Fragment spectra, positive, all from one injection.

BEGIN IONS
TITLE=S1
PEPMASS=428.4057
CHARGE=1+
428.408 100 C26H54NO3+ (precursor)
410.371 2
368.390 57 C24H50NO+ (loss of C2H4O2)
85.031 2
END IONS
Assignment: Composition C26H54NO3+; not identified further. RT = 4.3 min

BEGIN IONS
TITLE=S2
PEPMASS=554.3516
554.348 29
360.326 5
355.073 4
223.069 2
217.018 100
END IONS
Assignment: Unassigned. RT = 4.6 min

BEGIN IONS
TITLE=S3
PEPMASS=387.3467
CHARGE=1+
387.343 23 C23H47O4+ (precursor)
369.336 100 C23H45O3+ (loss of H2O)
327.080 3
313.310 9 C20H41O2+ (loss of C3H6O2)
295.300 18 C20H39O+ (loss of C3H8O3)
277.291 6 C20H37+ (loss of C3H10O4)
123.114 3
109.100 4
97.102 3
95.086 6 C7H11+
85.105 3
83.086 2
71.086 5 C5H11+
57.073 5
END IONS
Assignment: Composition C23H47O4+; not identified further. Likely class: Glycerolipids. RT = 4.8 min

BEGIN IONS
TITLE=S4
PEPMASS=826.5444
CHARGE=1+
826.544 13 C41H81NO13P+ (precursor)
809.518 14 C41H78O13P+ (loss of NH3)
549.488 100 C35H65O4+
END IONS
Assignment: [M+NH4]+ of PI 32:1, C41H77O13P. RT = 5.0 min

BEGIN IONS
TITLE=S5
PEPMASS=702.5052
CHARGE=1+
702.505 100 C38H73NO8P+ (precursor)
667.179 2
573.485 4
522.521 2
445.130 1
445.112 2
429.098 4
429.074 4
371.109 1
371.093 2
355.073 7
341.022 3
339.288 1
283.293 1
282.285 1
281.053 3
280.260 1
266.994 2
265.251 1 C18H33O+
223.065 3 C14H9NO2+•
184.074 28 C5H15NO4P+
124.998 2
73.047 1
END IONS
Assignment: Level 3: PC 30:2 | C38H72NO8P | [M+H]+. RT = 5.2 min

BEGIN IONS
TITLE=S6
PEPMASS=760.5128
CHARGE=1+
760.513 35 C40H75NO10P+ (precursor)
575.502 100 C37H67O4+ (loss of C3H8NO6P)
184.073 9 C5H15NO4P+
END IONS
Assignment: Composition C40H75NO10P+; not identified further. Likely class: Glycerophospholipids. RT = 5.3 min

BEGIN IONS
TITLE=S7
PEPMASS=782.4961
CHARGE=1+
782.494 100 C40H74NNaO10P+ (precursor)
780.049 2
750.573 4
750.520 6
724.548 2
723.536 3
723.505 4
723.475 16
700.517 3 C40H71NNaO7+ (loss of H3O3P)
639.421 2
623.579 7
599.514 6
599.489 8
597.505 5
597.468 4
577.532 2
577.501 4
575.524 3 C34H71O6+
575.507 4 C37H67O4+
575.478 2
502.310 2 C27H46NNaO4P+
502.283 3
442.003 2
361.275 1 C23H37O3+
340.295 1
330.282 15
207.997 13 C3H8NNaO6P+
184.073 26
END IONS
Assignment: Composition C40H74NNaO10P+; not identified further. Likely class: Glycerophospholipids. This ion alone may not settle the call. RT = 5.4 min

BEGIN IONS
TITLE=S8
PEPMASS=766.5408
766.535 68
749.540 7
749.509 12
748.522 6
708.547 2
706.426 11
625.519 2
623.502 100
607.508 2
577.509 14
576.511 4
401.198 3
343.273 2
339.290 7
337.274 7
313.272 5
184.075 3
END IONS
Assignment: Unknown. RT = 5.5 min

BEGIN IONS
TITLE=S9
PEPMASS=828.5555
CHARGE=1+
828.551 100
811.551 7
810.583 2
731.611 1
713.617 1
713.592 2
711.594 4
551.504 50 C35H67O4+
469.370 1
184.073 16 C5H15NO4P+
END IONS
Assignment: The ion is best explained as C41H83NO13P+. RT = 5.5 min

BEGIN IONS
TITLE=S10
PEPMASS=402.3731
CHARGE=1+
385.347 33 C27H45O+ (loss of NH3)
367.335 100 C27H43+ (loss of H2O + NH3)
311.274 3
255.209 4
241.194 5
227.180 3
213.166 3
199.146 3
187.146 3
173.132 5 C13H17+
161.133 4
159.117 11 C12H15+
147.115 2
145.102 4
133.101 3
131.087 3
119.085 3
95.085 2
END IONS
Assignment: Composition C27H48NO+; not identified further. Likely class: Steroids and steroid derivatives. RT = 5.7 min

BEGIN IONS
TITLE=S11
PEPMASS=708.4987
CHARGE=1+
567.482 33 C38H63O3+ (loss of C2H8NO4P)
567.444 3
565.536 3
565.511 29
564.497 5 C35H66NO4+ (loss of C5H5O3P)
563.510 4
563.480 3
434.259 5
398.247 38 C21H37NO4P+
339.283 4
311.260 86 C19H35O3+
187.084 11
186.075 42 C8H12NO4+
185.076 35
184.072 100 C9H12O4+•
125.002 3
END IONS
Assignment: Precursor ion composition C40H71NO7P+; no structure assigned. RT = 6.0 min

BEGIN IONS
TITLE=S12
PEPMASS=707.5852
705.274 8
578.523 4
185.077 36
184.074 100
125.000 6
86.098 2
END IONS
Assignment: No confident match or formula. RT = 6.1 min

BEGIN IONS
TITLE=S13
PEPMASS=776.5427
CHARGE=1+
776.545 49 C41H79NO10P+ (precursor)
635.504 11 C35H72O7P+ (loss of C6H7NO3)
591.534 100 C38H71O4+ (loss of C3H8NO6P)
184.073 2
END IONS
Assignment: Composition C41H79NO10P+; not identified further. Likely class: Glycerophospholipids. RT = 6.1 min

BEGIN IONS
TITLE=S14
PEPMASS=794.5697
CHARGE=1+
794.569 100 C45H81NO8P+ (precursor)
777.537 1
736.567 3 C43H79NO6P+ (loss of C2H2O2)
707.537 1 C42H76O6P+ (loss of C3H5NO2)
653.551 8 C43H73O4+ (loss of C2H8NO4P)
651.534 14
609.566 1 C42H73O2+ (loss of C3H8NO6P)
608.558 1
311.256 1
184.073 17 C5H15NO4P+
END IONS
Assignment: Composition C45H81NO8P+; not identified further. Likely class: Glycerophospholipids. RT = 6.3 min

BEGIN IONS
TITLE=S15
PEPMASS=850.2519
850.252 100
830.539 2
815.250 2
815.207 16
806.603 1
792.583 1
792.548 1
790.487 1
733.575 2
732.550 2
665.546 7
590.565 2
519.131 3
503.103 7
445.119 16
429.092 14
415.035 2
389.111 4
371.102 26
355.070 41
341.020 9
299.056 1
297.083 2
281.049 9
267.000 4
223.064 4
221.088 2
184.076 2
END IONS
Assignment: No confident match or formula. RT = 6.3 min

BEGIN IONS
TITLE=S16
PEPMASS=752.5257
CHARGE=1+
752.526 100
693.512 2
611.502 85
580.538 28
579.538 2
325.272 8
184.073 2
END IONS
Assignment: Level 3: PE 37:5 | C42H74NO8P | [M+H]+. Only the total of carbons and double bonds is known. RT = 6.3 min

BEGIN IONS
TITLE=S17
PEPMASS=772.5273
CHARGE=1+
772.531 100 C45H75NO7P+ (precursor)
754.518 1 C45H73NO6P+ (loss of H2O)
631.510 10 C43H67O3+ (loss of C2H8NO4P)
629.540 2
587.534 2
575.489 1
508.286 2 C27H43NO6P+
434.269 1
388.262 14
385.274 32
339.289 14 C21H39O3+
337.277 1
336.290 2 C21H38NO2+
290.285 1
184.074 2 C5H15NO4P+
END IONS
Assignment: Composition C45H75NO7P+; not identified further. Likely class: Glycerophospholipids. RT = 6.3 min

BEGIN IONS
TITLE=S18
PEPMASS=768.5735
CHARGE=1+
760.565 2
759.573 3
758.570 2
754.535 3
751.547 6 C40H80O10P+ (loss of NH3)
732.551 3
627.522 17 C37H71O7+ (loss of C3H12NO3P)
626.513 3
625.507 4
623.502 5 C34H72O7P+ (loss of C6H11NO3)
599.500 2
579.534 100 C37H71O4+ (loss of C3H12NO6P)
184.075 4
END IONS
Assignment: Level 3: PG 34:0 | C40H79O10P | [M+NH4]+. Sum composition; the individual chains are not resolved. RT = 6.4 min

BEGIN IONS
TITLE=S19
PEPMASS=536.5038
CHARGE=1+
536.502 14 C34H66NO3+ (precursor)
518.495 100 C34H64NO2+ (loss of H2O)
516.813 2
500.486 12 C34H62NO+ (loss of 2 H2O)
488.493 3
281.055 3
280.263 13 C18H34NO+
262.254 78 C18H32N+
256.267 3
250.252 11 C17H32N+
END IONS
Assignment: Likely formula C34H65NO3 ([M+H]+, ion C34H66NO3+). Likely class: Sphingolipids. RT = 6.4 min

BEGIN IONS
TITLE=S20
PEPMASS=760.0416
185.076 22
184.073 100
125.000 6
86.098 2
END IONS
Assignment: Unknown. RT = 6.5 min

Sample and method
Organism: Mus musculus
Study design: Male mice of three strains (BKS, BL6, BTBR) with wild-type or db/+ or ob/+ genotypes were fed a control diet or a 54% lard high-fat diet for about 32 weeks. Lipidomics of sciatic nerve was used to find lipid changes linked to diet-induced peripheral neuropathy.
Sample metadata: material: sciatic nerve; genotype: db/+ heterozygote; time: 36 weeks of age; treatment: control diet; method: QTOF positive mode; strain: BKS (C57BLKS/J)
Data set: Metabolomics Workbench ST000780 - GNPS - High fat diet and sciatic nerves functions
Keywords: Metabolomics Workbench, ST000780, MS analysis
